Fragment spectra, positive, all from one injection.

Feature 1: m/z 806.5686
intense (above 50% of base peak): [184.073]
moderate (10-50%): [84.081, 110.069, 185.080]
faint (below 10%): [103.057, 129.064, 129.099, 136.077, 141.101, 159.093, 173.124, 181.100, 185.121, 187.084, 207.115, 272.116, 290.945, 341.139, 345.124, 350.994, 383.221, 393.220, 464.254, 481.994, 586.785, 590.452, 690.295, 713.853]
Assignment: Fragments are those of a phosphatidylcholine. Mass fits PC 38:6, C46H80NO8P, as [M+H]+. Retention 350 s.
Fragment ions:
84.081 = C5H10N+
181.100 = C14H13+
185.080 = C9H13O4+
207.115 = C16H15+
341.139 = C20H21O5+
383.221 = C24H31O4+
464.254 = C25H39NO5P+
590.452 = C32H65NO6P+

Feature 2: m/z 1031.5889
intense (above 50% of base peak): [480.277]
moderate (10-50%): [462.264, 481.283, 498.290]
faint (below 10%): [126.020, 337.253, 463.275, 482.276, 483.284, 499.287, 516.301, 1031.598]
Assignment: Composition C52H91N2O14S2+; not identified further. Class: Steroids and steroid derivatives. Retention 260 s.
Possible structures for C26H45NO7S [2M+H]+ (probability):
taurohyocholic acid, CC(CCC(=O)NCCS(=O)(=O)O)C1CCC2C3C(O)C(O)C4CC(O)CCC4(C)C3CCC12C: 30%
none of these: 70%

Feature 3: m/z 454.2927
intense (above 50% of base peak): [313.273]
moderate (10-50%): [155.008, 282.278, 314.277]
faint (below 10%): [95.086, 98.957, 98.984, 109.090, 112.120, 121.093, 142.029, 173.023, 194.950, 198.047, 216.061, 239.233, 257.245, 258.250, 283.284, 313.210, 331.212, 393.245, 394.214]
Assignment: [M+H]+ of LPE 16:0, C21H44NO7P (rule-based lipid annotation). Branching and the place of the chain on the backbone are not determined. Retention 395 s.
Fragment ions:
95.086 = C7H11+
98.984 = H4O4P+
282.278 = C18H36NO+
313.210 = C14H34O5P+
313.273 = C19H37O3+

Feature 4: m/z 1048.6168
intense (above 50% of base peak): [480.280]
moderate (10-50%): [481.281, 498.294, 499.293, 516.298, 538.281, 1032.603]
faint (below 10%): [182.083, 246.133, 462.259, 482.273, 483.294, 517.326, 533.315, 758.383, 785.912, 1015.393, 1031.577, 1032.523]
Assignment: Composition C52H94N3O14S2+; not identified further. Another ion of the same compound would help confirm this. Retention 260 s.
Fragment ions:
182.083 = C6H16NO3S+

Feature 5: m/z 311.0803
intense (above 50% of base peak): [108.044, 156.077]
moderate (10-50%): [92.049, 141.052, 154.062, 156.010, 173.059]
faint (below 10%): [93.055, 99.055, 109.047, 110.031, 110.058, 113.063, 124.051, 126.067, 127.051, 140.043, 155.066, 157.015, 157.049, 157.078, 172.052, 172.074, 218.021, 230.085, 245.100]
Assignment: [M+H]+ of Sulfadimethoxine (C12H14N4O4S); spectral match. COc1cc(NS(=O)(=O)c2ccc(N)cc2)nc(OC)n1 The spectrum does not separate it from Sulfadoxine (COc1ncnc(NS(=O)(=O)c2ccc(N)cc2)c1OC). Belongs to Benzene and substituted derivatives. Retention 258 s.
Fragment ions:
92.049 = C6H6N+
93.055 = C3H9O3+
99.055 = C4H7N2O+
108.044 = C6H6NO+
124.051 = C5H6N3O+
141.052 = C5H7N3O2+•
154.062 = C8H10O3+•
156.010 = C6H6NO2S+
156.077 = C6H10N3O2+
157.049 = C7H9O4+
218.021 = C6H8N3O4S+ loss of C6H7N

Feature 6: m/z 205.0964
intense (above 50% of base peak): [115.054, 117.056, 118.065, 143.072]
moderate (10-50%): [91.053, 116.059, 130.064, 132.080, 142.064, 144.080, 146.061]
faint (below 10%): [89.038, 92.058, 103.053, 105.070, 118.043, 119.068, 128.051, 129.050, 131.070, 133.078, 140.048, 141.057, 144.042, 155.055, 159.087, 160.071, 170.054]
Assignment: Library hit: Tryptophan; C11H12N2O2; [M+H]+; NC(Cc1c[nH]c2ccccc12)C(=O)O. Class: Organoheterocyclic compounds / Indoles and derivatives. Retention 139 s.
Fragment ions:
89.038 = C7H5+
91.053 = C7H7+
103.053 = C8H7+
105.070 = C8H9+
115.054 = C9H7+ loss of C2H6N2O2
117.056 = C8H7N+•
118.065 = C8H8N+ (*c1c[nH]c2ccccc12)
130.064 = C9H8N+ indolylmethyl (quinolinium)
132.080 = C9H10N+ (*Cc1c[nH]c2ccccc12)
140.048 = C10H6N+ loss of CH7NO2
142.064 = C10H8N+ loss of CH5NO2
143.072 = C10H9N+•
144.080 = C10H10N+ loss of CH3NO2

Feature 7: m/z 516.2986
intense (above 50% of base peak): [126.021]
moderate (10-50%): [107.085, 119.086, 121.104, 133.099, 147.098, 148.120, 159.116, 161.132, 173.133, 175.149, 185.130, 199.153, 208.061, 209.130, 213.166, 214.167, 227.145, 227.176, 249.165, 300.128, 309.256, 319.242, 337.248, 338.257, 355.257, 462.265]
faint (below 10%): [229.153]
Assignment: C26H46NO7S+; most likely C26H45NO7S as [M+H]+. No structure assigned. Class: Steroids and steroid derivatives. Retention 258 s.
Possible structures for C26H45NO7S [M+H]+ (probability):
taurohyocholic acid, CC(CCC(=O)NCCS(=O)(=O)O)C1CCC2C3C(O)C(O)C4CC(O)CCC4(C)C3CCC12C: 30%
CC(CCC(=O)NCCS(=O)(=O)O)C1CCC2C3(O)CCC4CC(O)CCC4(C)C3CC(O)C12C: 5%
CC(CCC(=O)NCCS(=O)(=O)O)C1CCC2C3CC(O)C4CC(O)CCC4(C)C3CC(O)C12C: 3%
none of these: 62%
Fragment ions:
107.085 = C8H11+
119.086 = C9H11+
126.021 = C2H8NO3S+
159.116 = C12H15+
161.132 = C12H17+
173.133 = C13H17+
213.166 = C13H25S+
227.145 = C13H23OS+
309.256 = C23H33+
338.257 = C24H34O+•
462.265 = C26H40NO4S+ loss of 3 H2O

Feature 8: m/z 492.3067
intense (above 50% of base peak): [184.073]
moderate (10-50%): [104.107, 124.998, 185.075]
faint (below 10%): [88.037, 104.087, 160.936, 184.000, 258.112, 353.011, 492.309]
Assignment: lysophosphatidylcholine; LPC 16:2; C24H46NO7P; [M+H]+. Retention 356 s.
Fragment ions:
104.107 = C5H14NO+
184.000 = C3H7NO6P+
258.112 = C15H16NO3+
492.309 = precursor

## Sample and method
Species: Mus musculus
Instrument: maXis
Health: healthy
Background: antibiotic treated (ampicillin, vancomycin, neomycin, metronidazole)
Treatment: gavage of Tyrosocholic acid
Method: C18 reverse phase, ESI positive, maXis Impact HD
Extract: methanol-water (7:3)
Material: esophagus
Study: Antibiotic Mice All Tissue
